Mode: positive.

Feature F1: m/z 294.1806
strong (>30%): 84.0809 [C5H10N+] 129.1022 [C6H13N2O+]
medium (5-30%): 70.0654 [C4H8N+] 72.0811 [C4H10N+] 86.0965 [C5H12N+] 120.0807 [C8H10N+] 130.0862 [C6H12NO2+] 147.1128 [C6H15N2O2+] 276.1439 277.1533 [C15H21N2O3+ (NH3 lost)] 294.1806 [C15H24N3O3+ precursor]
weak (<5%): 56.0499 84.0444 85.0842 87.0442 88.0393 101.1075 [C5H13N2+] 102.0549 102.0911 110.0712 114.0663 116.0707 130.0498 130.1062 132.1016 136.0761 138.0548 157.1337 166.0863 178.0723 210.1119 230.1387 235.1439 248.1480 258.1340 277.1183
Assignment: Likely formula C15H23N3O3 ([M+H]+, ion C15H24N3O3+). Elutes at 29 s.
Possible structures for C15H23N3O3 [M+H]+ (probability): Lysylphenylalanine, NCCCCC(N)C(=O)NC(Cc1ccccc1)C(=O)O, p=47%; phenylalanyllysine, NCCCCC(NC(=O)C(N)Cc1ccccc1)C(=O)O, p=11%; none of these, p=42%

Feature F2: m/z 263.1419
strong (>30%): 86.0965 [C5H12N+]
medium (5-30%): 146.0601 150.0583 [C5H12NO2S+] 164.1069 188.0704 263.1418 [C11H23N2O3S+ precursor]
weak (<5%): 55.0548 69.0703 [C5H9+] 70.0655 [C4H8N+] 72.0812 [C4H10N+] 84.0445 [C4H6NO+] 84.0808 [C5H10N+] 87.0996 101.0599 120.0807 [C8H10N+] 129.1016 [C6H13N2O+] 130.0496 [C5H8NO3+] 132.0810 [C9H10N+] 133.0318 [C5H9O2S+] 144.0807 [C10H10N+] 189.0738 217.0968
Assignment: Tentative: H-Ile-Met-OH (C11H22N2O3S, [M+H]+), CCC(C)C(N)C(=O)NC(CCSC)C(=O)O, or a close isomer. The spectrum does not separate it from Leu-met (CSCCC(NC(=O)C(N)CC(C)C)C(=O)O). Elutes at 63 s.

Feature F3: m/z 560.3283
strong (>30%): 87.0442 [C4H7O2+] 89.0598 [C4H9O2+] 99.0441 [C5H7O2+] 133.0859 [C6H13O3+]
medium (5-30%): 69.0338 [C4H5O+] 73.0287 [C3H5O2+] 83.0493 [C5H7O+] 111.0441 [C6H7O2+] 125.0597 [C7H9O2+] 131.0704 [C6H11O3+] 155.0703 [C8H11O3+] 173.0808 [C8H13O4+] 177.1123 [C8H17O4+] 305.1588 [C14H25O7+] 543.3015 [C24H47O13+ (NH3 lost)]
weak (<5%): 73.0651 81.0337 85.0285 86.0966 90.0630 95.0492 107.0703 113.0597 129.0546 [C6H9O3+] 134.0891 137.0598 [C8H9O2+] 151.0965 175.0966 195.1228 199.0965 [C10H15O4+] 217.1072 243.1227 261.1330 287.1486 447.3478 544.3055
Assignment: Likely formula C24H46O13 ([M+NH4]+, ion C24H50NO13+). Elutes at 139 s.

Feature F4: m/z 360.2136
strong (>30%): 72.0811 [C4H10N+] 86.0966 [C5H12N+]
medium (5-30%): 70.0655 [C4H8N+] 84.0445 [C4H6NO+] 84.0809 [C5H10N+] 116.0706 [C5H10NO2+] 132.1020 [C6H14NO2+] 229.1183 [C10H17N2O4+] 231.1705 [C11H23N2O3+] 243.1341 [C11H19N2O4+]
weak (<5%): 55.0548 69.0702 73.0843 74.0604 87.0999 102.0549 110.0714 117.1018 118.0864 120.0810 129.1023 130.0499 130.0861 183.1131 185.1651 197.1289 201.1240 211.1080 215.1395 217.1370 228.1351 230.1217 232.1735 244.1379
Assignment: Likely formula C16H29N3O6 ([M+H]+, ion C16H30N3O6+). Class: Carboxylic acids and derivatives. Elutes at 115 s.

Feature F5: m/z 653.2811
strong (>30%): 70.0655 [C4H8N+] 84.0811 [C5H10N+] 86.0967 [C5H12N+] 116.0706 [C5H10NO2+] 140.0709 142.0863 [C7H12NO2+] 148.0758 [C9H10NO+] 287.1390 305.1488 327.1348 468.2146
medium (5-30%): 59.0615 72.0811 [C4H10N+] 74.0105 84.0443 [C4H6NO+] 97.0289 115.0279 120.0811 122.0603 124.0759 147.0446 157.0988 160.8649 164.0699 [C9H10NO2+] 166.0867 187.1441 [C9H19N2O2+] 288.1419 299.1388 311.1396 328.1375 337.1170 372.0295 [C18H8F2NO6+] 452.2160 469.2156 494.1909
Assignment: Formula only (level 4): C36H39F3N2O6, [M+H]+. Elutes at 142 s.

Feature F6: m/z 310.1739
strong (>30%): 70.0654 [C4H8N+] 84.0809 [C5H10N+] 136.0756 [C8H10NO+] 166.0611 [C7H8N3O2+] 178.0724 182.0811 [C9H12NO3+] 213.1232 [C10H17N2O3+ (C3H8NNaO lost)] 310.1739 [C13H25N3NaO4+ precursor]
medium (5-30%): 72.0810 [C4H10N+] 83.0604 [C4H7N2+] 84.0445 [C4H6NO+] 86.0965 [C5H12N+] 98.0599 [C5H8NO+] 101.0707 [C4H9N2O+] 102.0547 [C4H8NO2+] 110.0714 [C5H8N3+] 112.0368 [C3H7NNaO2+] 116.0706 [C5H10NO2+] 120.0807 [C8H10N+] 122.0711 [C6H8N3+] 126.0550 [C6H8NO2+] 129.1022 [C6H13N2O+] 130.0863 [C6H12NO2+] 140.0695 150.0524 [C6H9NNaO2+] 165.0545 [C9H9O3+] 193.0971 [C10H13N2O2+] 195.1124 [C10H15N2O2+] 206.0671 212.0378 214.1262 239.1368 [C10H20N2NaO3+ (C3H5NO lost)] 247.1073 292.1266 293.1133
weak (<5%): 86.0599 [C4H8NO+]
Assignment: Likely formula C13H25N3O4 ([M+Na]+, ion C13H25N3NaO4+). Another ion of the same compound would help confirm this. Elutes at 31 s.

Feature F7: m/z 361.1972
strong (>30%): 200.1280 [C10H18NO3+] 307.1644 [C16H23N2O4+ (3 H2O lost)]
medium (5-30%): 70.0654 [C4H8N+] 72.0810 [C4H10N+] 84.0809 [C5H10N+] 86.0965 [C5H12N+] 116.0707 [C5H10NO2+] 164.1069 [C10H14NO+] 182.1173 [C10H16NO2+] 194.0813 [C10H12NO3+] 201.1318 210.1129 [C11H16NO3+] 218.1389 [C10H20NO4+] 229.1549 [C11H21N2O3+] 308.1695 325.1752 [C16H25N2O5+ (2 H2O lost)] 326.1797 343.1863 [C16H27N2O6+ (H2O lost)] 361.1946 [C16H29N2O7+ precursor]
weak (<5%): 81.0336 [C5H5O+] 84.0445 96.0444 98.0962 102.0550 [C4H8NO2+] 110.0714 114.0550 120.0806 [C8H10N+] 128.1072 129.1020 [C6H13N2O+] 130.0866 136.0759 166.1229 [C10H16NO+] 212.0916 219.1422 298.1282 344.1894
Assignment: Likely formula C16H28N2O7 ([M+H]+, ion C16H29N2O7+). Class: Carboxylic acids and derivatives. Elutes at 89 s.

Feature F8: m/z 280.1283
strong (>30%): 120.0807 [C8H10N+] 177.1022 [C10H13N2O+]
medium (5-30%): 70.0654 [C4H8N+] 72.0810 [C4H10N+] 84.0810 [C5H10N+] 86.0965 [C5H12N+] 87.0554 [C3H7N2O+] 121.0842 129.1023 [C6H13N2O+] 166.0866 [C9H12NO2+] 175.0867 [C10H11N2O+] 178.1055 200.0707 [C12H10NO2+ (CH8N2O2 lost)] 205.0971 [C11H13N2O2+ (C2H5NO2 lost)] 221.0919 [C11H13N2O3+ (C2H5NO lost)] 246.0752 263.1018 [C13H15N2O4+ (NH3 lost)]
weak (<5%): 83.0494 84.0446 91.0543 101.0595 110.0715 116.0708 [C5H10NO2+] 128.0702 130.0652 136.0757 [C8H10NO+] 136.0863 149.0238 176.0892 178.1455 179.0821 180.1016 201.0735 204.0447 223.1081 245.0923
Assignment: Likely formula C13H17N3O4 ([M+H]+, ion C13H18N3O4+). Class: Carboxylic acids and derivatives. Elutes at 54 s.
Possible structures for C13H17N3O4 [M+H]+ (probability): asparaginyl-phenylalanine, NC(=O)CC(N)C(=O)NC(Cc1ccccc1)C(=O)O, p=12%; Gly-Phe-Gly, NCC(=O)NC(Cc1ccccc1)C(=O)NCC(=O)O, p=5%; none of these, p=83%

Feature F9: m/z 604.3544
strong (>30%): 87.0442 [C4H7O2+] 89.0598 [C4H9O2+] 99.0441 [C5H7O2+] 133.0859 [C6H13O3+]
medium (5-30%): 69.0338 [C4H5O+] 73.0287 [C3H5O2+] 83.0493 [C5H7O+] 111.0441 [C6H7O2+] 125.0598 [C7H9O2+] 131.0704 [C6H11O3+] 155.0703 [C8H11O3+] 173.0810 [C8H13O4+] 177.1122 [C8H17O4+] 587.3268 [C26H51O14+ (NH3 lost)]
weak (<5%): 73.0651 81.0336 90.0630 95.0492 107.0703 113.0597 117.0910 129.0546 [C6H9O3+] 134.0893 137.0597 151.0965 175.0966 195.1225 199.0964 217.1073 239.1488 243.1222 261.1332 287.1484 305.1586 349.1859 447.3472
Assignment: Likely formula C26H50O14 ([M+NH4]+, ion C26H54NO14+). Elutes at 145 s.

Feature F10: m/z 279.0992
strong (>30%): 70.0654 [C4H8N+] 72.0810 [C4H10N+] 84.0445 [C4H6NO+] 84.0809 [C5H10N+] 86.0965 [C5H12N+] 104.0529 [C4H10NS+] 120.0808 [C8H10N+] 133.0316 [C5H9O2S+ (*C(CCSC)C(=O)O)] 150.0583 [C5H12NO2S+ (*NC(CCSC)C(=O)O)] 260.0774 279.0971
medium (5-30%): 56.0500 [C3H6N+] 61.0110 [C2H5S+] 74.0602 [C3H8NO+] 81.0337 [C5H5O+] 87.0442 [C4H7O2+] 102.0552 [C4H8NO2+ (*CCC(N)C(=O)O)] 107.0491 [C7H7O+] 110.0713 116.0707 [C5H10NO2+] 126.0548 [C6H8NO2+] 129.1021 [C6H13N2O+] 130.0499 [C5H8NO3+ (*C(=O)CCC(N)C(=O)O)] 130.0860 [C6H12NO2+] 136.0759 [C8H10NO+] 138.0551 [C7H8NO2+] 143.1186 [C7H15N2O+] 168.0652 [C8H10NO3+] 176.0709 [C10H10NO2+] 214.1442 232.0830 234.1119 242.1385 260.1500 261.0858 262.1094
Assignment: Best structure, with high confidence: gamma-Glutamylmethionine, CSCCC(NC(=O)CCC(N)C(=O)O)C(=O)O (C10H18N2O5S, [M+H]+). Class: Carboxylic acids and derivatives. Elutes at 32 s.
Possible structures for C10H18N2O5S [M+H]+ (probability): gamma-Glutamylmethionine, CSCCC(NC(=O)CCC(N)C(=O)O)C(=O)O, p=91%; none of these, p=9%

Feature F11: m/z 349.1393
strong (>30%): 70.0655 [C4H8N+] 84.0810 [C5H10N+] 86.0966 [C5H12N+] 116.0707 [C5H10NO2+] 120.0809 [C8H10N+] 207.1129 [C11H15N2O2+] 254.0811 [C15H12NO3+ (C2H9NO3 lost)] 331.1290 [C17H19N2O5+ (H2O lost)]
medium (5-30%): 72.0811 [C4H10N+] 84.0445 [C4H6NO+] 87.0554 [C3H7N2O+] 110.0713 114.0914 [C6H12NO+] 129.1023 [C6H13N2O+] 130.0861 [C6H12NO2+] 162.0915 [C10H12NO+] 208.0758 [C14H10NO+] 209.0773 212.1067 [C14H14NO+] 230.1181 [C14H16NO2+] 233.1647 [C14H21N2O+] 235.1077 [C12H15N2O3+] 255.0837 271.1072 [C15H15N2O3+ (C2H6O3 lost)] 285.1224 [C16H17N2O3+ (CH2O2 + H2O lost)] 286.1067 [C16H16NO4+ (CH5NO2 lost)] 332.1313
weak (<5%): 74.0603 123.0794 144.0806 171.0912 191.0833 243.0762 257.0919 [C14H13N2O3+ (C3H8O3 lost)] 303.1356 [C16H19N2O4+ (CH2O2 lost)] 303.1826
Assignment: Ion C17H21N2O6+; neutral C17H20N2O6, RDBE 9; structure open. Elutes at 119 s.

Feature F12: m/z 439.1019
strong (>30%): 70.0655 [C4H8N+] 72.0810 [C4H10N+] 84.0810 [C5H10N+] 86.0965 [C5H12N+] 116.0705 [C5H10NO2+] 439.1015 [C17H20N4O8P+ precursor]
medium (5-30%): 74.0603 [C3H8NO+] 81.0335 [C5H5O+] 84.0445 [C4H6NO+] 86.0602 [C4H8NO+] 99.0444 [C5H7O2+] 99.0533 102.0551 [C4H8NO2+] 110.0712 [C5H8N3+] 114.0664 [C4H8N3O+] 115.0863 [C5H11N2O+] 120.0653 [C4H10NO3+] 120.0808 [C8H10N+] 126.0550 [C6H8NO2+] 129.1024 [C6H13N2O+] 130.0499 [C5H8NO3+] 130.0863 [C6H12NO2+] 136.0758 [C8H10NO+] 140.0688 [C5H8N4O+•] 147.0439 159.0921 [C10H11N2+] 165.1025 [C9H13N2O+] 243.0880 341.1247 [C17H17N4O4+ (H3PO4 lost)] 359.1378 396.0943 [C16H19N3O7P+ (HNCO lost)] 421.0930 [C17H18N4O7P+ (H2O lost)]
weak (<5%): 107.0487 129.0657 [C5H9N2O2+] 229.0993 272.7680
Assignment: Likely formula C17H19N4O8P ([M+H]+, ion C17H20N4O8P+). Class: Pteridines and derivatives. Elutes at 100 s.
Possible structures for C17H19N4O8P [M+H]+ (probability): Cc1cc2nc3c(O)nc(=O)nc-3n(CC(O)C(O)C3COP(=O)(O)O3)c2cc1C, p=14%; Cc1cc2nc3c(=O)[nH]c(=O)nc-3n(CC(O)C3OP(=O)(O)OCC3O)c2cc1C (in silico), p=3%; none of these, p=83%

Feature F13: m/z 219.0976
strong (>30%): 72.0811 [C4H10N+] 148.0604 [C5H10NO4+ (C3H5NO lost)]
medium (5-30%): 55.0547 [C4H7+] 74.0603 [C3H8NO+] 84.0445 [C4H6NO+] 84.0809 [C5H10N+] 86.0965 [C5H12N+] 90.0550 [C3H8NO2+] 102.0549 [C4H8NO2+] 120.0654 [C4H10NO3+ (C4H5NO2 lost)] 129.0031 130.0499 [C5H8NO3+ (C3H7NO2 lost)] 147.0138 154.0862 156.0656 [C7H10NO3+ (CH5NO2 lost)] 172.0967 174.1127 219.0972 [C8H15N2O5+ precursor]
weak (<5%): 70.0655 73.0844 81.0336 87.0441 116.0706 117.0740 126.0551 128.0706 130.0862 138.0550 149.0638 156.1021 159.0139 184.0605 [C8H10NO4+ (H2O + NH3 lost)] 200.0903 201.0864 202.0698 202.1075
Assignment: Likely formula C8H14N2O5 ([M+H]+, ion C8H15N2O5+). Elutes at 20 s.
Possible structures for C8H14N2O5 [M+H]+ (probability): Alanine glutamate, CC(N)C(=O)NC(CCC(=O)O)C(=O)O, p=43%; N-lactoylglutamine, CC(O)C(=O)NC(CCC(N)=O)C(=O)O, p=3%; none of these, p=54%

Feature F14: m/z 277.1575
strong (>30%): 70.0654 [C4H8N+] 118.0685 [C5H12NS+] 120.0807 [C8H10N+]
medium (5-30%): 72.0810 [C4H10N+] 84.0444 [C4H6NO+] 84.0809 [C5H10N+] 86.0965 [C5H12N+] 231.1125 259.1071 277.1565 [C12H25N2O3S+ precursor]
weak (<5%): 61.0111 [C2H5S+] 71.0689 110.0714 116.0708 119.0723 121.0843 123.0437 129.1021 [C6H13N2O+] 146.0602 186.0914 188.0707 196.1453 213.1238 229.1545 232.1161
Assignment: Likely formula C12H24N2O3S ([M+H]+, ion C12H25N2O3S+). Elutes at 107 s.

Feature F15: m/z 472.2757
strong (>30%): 87.0442 [C4H7O2+] 89.0598 [C4H9O2+] 99.0441 [C5H7O2+] 111.0441 [C6H7O2+] 133.0859 [C6H13O3+] 455.2490 [C20H39O11+ (NH3 lost)]
medium (5-30%): 69.0338 [C4H5O+] 70.0654 72.0811 73.0288 [C3H5O2+] 83.0494 [C5H7O+] 84.0809 86.0966 107.0703 [C4H11O3+] 125.0598 [C7H9O2+] 129.0549 [C6H9O3+] 131.0703 [C6H11O3+] 151.0966 [C6H15O4+] 155.0704 [C8H11O3+] 173.0808 [C8H13O4+] 175.0964 [C8H15O4+] 177.1120 [C8H17O4+] 199.0968 [C10H15O4+] 261.1324 305.1587 456.2519
weak (<5%): 81.0338 90.0630 95.0491 [C6H7O+] 116.0706 129.1023 134.0893 137.0596 [C8H9O2+] 195.1233 [C8H19O5+] 243.1226 [C12H19O5+] 447.3472
Assignment: Likely formula C20H38O11 ([M+NH4]+, ion C20H42NO11+). Elutes at 125 s.
Possible structures for C20H38O11 [M+NH4]+ (probability): OCCOCCOCCOCCOC1COC2C(OCCOCCOCCO)COC12 (in silico), p=12%; OCCOCCOCCOCCOC=COC=COCCOCCOCCOCCO (in silico), p=3%; none of these, p=85%

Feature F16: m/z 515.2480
strong (>30%): 70.0655 [C4H8N+] 86.0966 [C5H12N+] 116.0706 [C5H10NO2+] 172.0719 [C6H10N3O3+] 287.0981 [C10H15N4O6+]
medium (5-30%): 72.0811 [C4H10N+] 84.0444 [C4H6NO+] 84.0810 [C5H10N+] 102.0545 [C4H8NO2+] 110.0712 [C5H8N3+] 127.0503 [C5H7N2O2+] 129.1024 [C6H13N2O+] 155.0454 [C6H7N2O3+] 201.1233 [C9H17N2O3+] 242.0773 [C9H12N3O5+] 252.0614 [C10H10N3O5+] 269.0875 270.0718 [C10H12N3O6+] 355.1614 [C15H23N4O6+] 372.1874 [C15H26N5O6+] 400.1826 [C16H26N5O7+]
weak (<5%): 87.0552 87.1001 88.0393 112.1117 156.0765 [C6H10N3O2+] 173.0756 198.0875 213.1590 229.1187 229.1543 230.0765 280.1271 288.1016 337.1496 383.1573
Assignment: Likely formula C21H34N6O9 ([M+H]+, ion C21H35N6O9+). Class: Polypeptides. Elutes at 108 s.

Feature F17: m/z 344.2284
strong (>30%): 72.0811 86.0965 89.0597 [C4H9O2+] 133.0858 [C6H13O3+]
medium (5-30%): 70.0654 84.0809 116.0705 120.0808 129.1020 133.0317 169.0970 177.1123 [C8H17O4+] 186.1235 187.1084 197.0918 200.1397 201.1231 212.0916 214.1185 229.1186 246.1453 268.0631 310.0730 327.2009 [C14H31O8+ (NH3 lost)]
weak (<5%): 84.0446 90.0631 132.1019 136.0756 141.1019 240.0687 267.0790 282.1807 283.1738 [C12H27O7+ (C2H7NO lost)] 285.0896 292.0634 328.2039
Assignment: Ion formula C14H34NO8+; adduct and structure open. Class: Organooxygen compounds. Elutes at 109 s.

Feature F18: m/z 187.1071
strong (>30%): 116.0705 [C5H10NO2+ (C3H5NO lost)]
medium (5-30%): 70.0654 [C4H8N+] 72.0810 [C4H10N+] 84.0445 [C4H6NO+] 84.0809 [C5H10N+] 100.0756 [C5H10NO+ (C3H5NO2 lost)] 117.0739 126.0549 [C6H8NO2+ (C2H7NO lost)] 128.0705 [C6H10NO2+ (C2H5NO lost)] 138.0548 [C7H8NO2+ (CH7NO lost)] 142.0862 [C7H12NO2+ (CH3NO lost)] 144.0655 [C6H10NO3+ (C2H5N lost)] 187.1075 [C8H15N2O3+ precursor]
weak (<5%): 60.0448 82.0652 85.0284 86.0965 96.0444 97.0285 98.0600 114.0550 114.0661 124.0755 129.1021 130.0862 139.0585 140.0818 141.1019 142.0498 168.0650 170.0809 170.1172 171.1490
Assignment: Ion formula C8H15N2O3+; adduct and structure open. Elutes at 20 s.

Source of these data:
Organism: Mus musculus
Acquired on: Q Exactive
Study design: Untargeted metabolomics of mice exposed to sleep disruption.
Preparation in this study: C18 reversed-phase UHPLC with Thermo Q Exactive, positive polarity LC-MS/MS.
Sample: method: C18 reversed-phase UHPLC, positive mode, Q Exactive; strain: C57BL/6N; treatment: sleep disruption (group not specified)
Title: ONR MouseStudy
